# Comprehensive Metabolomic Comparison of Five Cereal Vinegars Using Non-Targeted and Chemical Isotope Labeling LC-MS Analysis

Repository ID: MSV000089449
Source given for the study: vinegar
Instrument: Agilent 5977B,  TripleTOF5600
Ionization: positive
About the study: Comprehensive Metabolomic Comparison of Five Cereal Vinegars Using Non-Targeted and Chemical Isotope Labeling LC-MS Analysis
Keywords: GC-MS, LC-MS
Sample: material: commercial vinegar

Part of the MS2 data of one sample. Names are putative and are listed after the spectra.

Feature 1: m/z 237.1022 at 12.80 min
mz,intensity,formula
94.0299,14,C5H4NO+
115.0552,10,C9H7+
143.0720,10,
144.0805,29,C10H10N+
166.0636,13,
167.0719,28,
168.0759,13,
169.0758,13,C11H9N2+
180.0797,14,
191.0720,14,
192.0724,15,
193.0756,27,C13H9N2+
207.0906,14,
209.1069,13,C14H13N2+
219.0908,10,C15H11N2+
221.0700,15,C14H9N2O+
222.0790,27,C14H10N2O+•
237.1016,100,precursor
Feature 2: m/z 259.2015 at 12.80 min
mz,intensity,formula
55.0578,14,
56.0531,5,
57.0608,2,
69.0696,25,C5H9+
70.0621,2,
72.0812,68,C4H10N+
77.0412,3,
86.0959,100,C5H12N+
93.0692,1,
111.0507,1,
128.0652,2,
146.1158,58,
185.1594,6,
213.1664,2,
Feature 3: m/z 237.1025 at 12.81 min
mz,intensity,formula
94.0290,10,C5H4NO+
120.0435,8,
144.0813,27,C10H10N+
166.0633,8,
167.0730,21,C12H9N+•
168.0777,9,
169.0756,8,C11H9N2+
180.0804,9,C13H10N+
191.0729,12,C14H9N+•
192.0767,9,
193.0752,23,C13H9N2+
207.0893,9,
209.1084,10,C14H13N2+
219.0910,8,C15H11N2+
220.0744,9,
221.0702,13,C14H9N2O+
222.0797,23,C14H10N2O+•
237.1030,100,precursor
Feature 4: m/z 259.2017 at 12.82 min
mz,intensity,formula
55.0591,13,
56.0518,4,
57.0579,1,
67.0542,4,
69.0719,23,
70.0668,2,
72.0822,65,
86.0972,100,C5H12N+
146.1179,48,C7H16NO2+
171.1015,3,
185.1671,5,
213.1612,1,
239.0942,1,
Feature 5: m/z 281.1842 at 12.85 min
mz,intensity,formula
69.0722,9,
70.0663,32,C4H8N+
93.0692,5,C7H9+
97.0641,22,C6H9O+
124.1160,6,
138.1284,8,C9H16N+
149.0194,11,
153.0730,8,
153.1062,7,
156.1387,86,C9H18NO+
166.1206,6,C8H17NNaO+
166.1305,6,
181.0524,5,
185.1328,9,
194.1163,8,C9H17NNaO2+
248.9788,14,
265.0167,5,
281.1863,100,precursor

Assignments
1 (237.1022): C15H13N2O+; most likely C15H12N2O as [M+H]+. No structure assigned.
Possible structures for C15H12N2O [M+H]+ (probability): 7,12-dihydro-6H-indolo[2,3-a]quinolizin-4-one, O=c1cccc2n1CCc1c-2[nH]c2ccccc12 (11%) | none of these (89%)
2 (259.2015): C13H27N2O3+; most likely C13H26N2O3 as [M+H]+. No structure assigned. Class: Carboxylic acids and derivatives.
Possible structures for C13H26N2O3 [M+H]+ (probability): CCOC(=O)C(NC(=O)C(N)C(C)CC)C(C)C (in silico) (17%) | none of these (83%)
3 (237.1025): Ion formula C15H13N2O+; adduct and structure open.
4 (259.2017): C13H27N2O3+; most likely C13H26N2O3 as [M+H]+. No structure assigned. Class: Carboxylic acids and derivatives.
Possible structures for C13H26N2O3 [M+H]+ (probability): CCOC(=O)C(NC(=O)C(N)C(C)CC)C(C)C (in silico) (17%) | none of these (83%)
5 (281.1842): C13H26N2NaO3+; most likely C13H26N2O3 as [M+Na]+. No structure assigned. Class: Carboxylic acids and derivatives. Another ion of the same compound would help confirm this.
